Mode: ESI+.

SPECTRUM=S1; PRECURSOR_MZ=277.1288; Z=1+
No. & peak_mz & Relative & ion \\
1 & 157.0501 & 100 & C7H9O4+ \\
2 & 133.0500 & 15 & C5H9O4+ \\
3 & 158.0533 & 7 &  \\
4 & 129.0188 & 7 & C5H5O4+ \\
5 & 105.0190 & 5 & C3H5O4+ \\
6 & 219.0577 & 3 &  \\
Assignment: [M+H]+, C12H20O7, CCOC(=O)CC(O)(CC(=O)OCC)C(=O)OCC, Triethyl citrate [level 2]. (Carboxylic acids and derivatives). It comes off at 0.0 min.

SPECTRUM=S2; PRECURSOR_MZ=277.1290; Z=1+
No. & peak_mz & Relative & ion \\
1 & 157.0500 & 100 & C7H9O4+ \\
2 & 133.0500 & 15 & C5H9O4+ \\
3 & 129.0187 & 8 & C5H5O4+ \\
4 & 158.0533 & 8 &  \\
5 & 105.0190 & 5 & C3H5O4+ \\
6 & 115.0395 & 3 & C5H7O3+ \\
7 & 139.0029 & 3 &  \\
Assignment: Triethyl citrate, C12H20O7, [M+H]+, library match (level 2). SMILES CCOC(=O)CC(O)(CC(=O)OCC)C(=O)OCC. (Carboxylic acids and derivatives). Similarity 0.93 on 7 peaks. It comes off at 0.7 min.

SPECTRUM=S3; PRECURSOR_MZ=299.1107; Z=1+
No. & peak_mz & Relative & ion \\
1 & 299.1109 & 100 & C12H20NaO7+ (precursor) \\
2 & 211.0585 & 14 & C8H12NaO5+ (C4H8O2 lost) \\
3 & 271.0795 & 8 & C10H16NaO7+ (C2H4 lost) \\
4 & 225.0738 & 5 & C9H14NaO5+ (C3H6O2 lost) \\
5 & 136.9408 & 3 &  \\
6 & 179.0320 & 1 & C7H8NaO4+ \\
7 & 84.8789 & 1 &  \\
8 & 135.0036 & 1 &  \\
9 & 195.1995 & 1 &  \\
10 & 131.9505 & 1 &  \\
11 & 70.0459 & 1 &  \\
Assignment: C12H20O7, seen as [M+Na]+; assigned to Triethyl citrate, CCOC(=O)CC(O)(CC(=O)OCC)C(=O)OCC. Class: Carboxylic acids and derivatives. Estimated probability 0.91. It comes off at 1.3 min.
Chance of each structure for C12H20O7 [M+Na]+: Triethyl citrate, CCOC(=O)CC(O)(CC(=O)OCC)C(=O)OCC, p=91% | not listed, p=9%

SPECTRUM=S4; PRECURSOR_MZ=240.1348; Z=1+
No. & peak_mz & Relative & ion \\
1 & 110.0719 & 100 & C5H8N3+ \\
2 & 170.0928 & 96 & C7H12N3O2+ (C4H6O lost) \\
3 & 180.1137 & 40 & C9H14N3O+ (C2H4O2 lost) \\
4 & 240.1348 & 19 & C11H18N3O3+ (precursor) \\
5 & 111.0144 & 14 &  \\
6 & 113.0101 & 13 &  \\
7 & 153.0661 & 10 & C7H9N2O2+ (C4H9NO lost) \\
8 & 208.1090 & 7 & C10H14N3O2+ (CH4O lost) \\
9 & 111.0753 & 6 &  \\
10 & 89.0605 & 6 &  \\
11 & 238.1162 & 5 &  \\
12 & 127.0091 & 5 &  \\
13 & 191.0446 & 5 &  \\
14 & 71.0501 & 4 & C4H7O+ \\
Assignment: Ion C11H18N3O3+, likely [M+H]+ of C11H17N3O3; structure open. Class: Carboxylic acids and derivatives. Estimated probability 0.99. It comes off at 1.5 min.
Chance of each structure for C11H17N3O3 [M+H]+: methyl 2-(butanoylamino)-3-(1H-imidazol-5-yl)propanoate, CCCC(=O)NC(Cc1cnc[nH]1)C(=O)OC, p=51% | not listed, p=49%

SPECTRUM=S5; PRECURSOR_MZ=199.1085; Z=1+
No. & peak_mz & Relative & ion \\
1 & 143.0819 & 100 & C6H11N2O2+ (C3H4O lost) \\
2 & 83.0613 & 31 & C4H7N2+ \\
3 & 129.0664 & 24 & C5H9N2O2+ (C4H6O lost) \\
4 & 128.0824 & 18 &  \\
5 & 84.0453 & 18 & C4H6NO+ \\
6 & 199.1084 & 18 & C9H15N2O3+ (precursor) \\
7 & 88.0766 & 15 & C4H10NO+ \\
8 & 144.0658 & 7 & C6H10NO3+ (C3H5N lost) \\
9 & 144.0852 & 6 &  \\
10 & 126.0919 & 5 & C7H12NO+ (C2H3NO2 lost) \\
11 & 123.1173 & 5 &  \\
Assignment: Composition C9H15N2O3+; not identified further. Estimated probability 0.93. It comes off at 1.5 min.
Chance of each structure: N-(2,6-dioxopiperidin-3-yl)butanamide, CCCC(=O)NC1CCC(=O)NC1=O as [M+H]+, p=6% | butyrylglutamine, CCCC(=O)NC(CCC(N)=O)C(=O)O as [M+H-H2O]+, p=6% | not listed, p=88%

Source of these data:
Source: Homo sapiens
MS platform: Q Exactive
Study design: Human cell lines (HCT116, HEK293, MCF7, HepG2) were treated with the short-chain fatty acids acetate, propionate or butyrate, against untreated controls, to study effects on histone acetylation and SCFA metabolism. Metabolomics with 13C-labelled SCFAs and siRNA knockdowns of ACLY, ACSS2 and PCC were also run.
Treatment: untreated
Material: cultured cells
Study: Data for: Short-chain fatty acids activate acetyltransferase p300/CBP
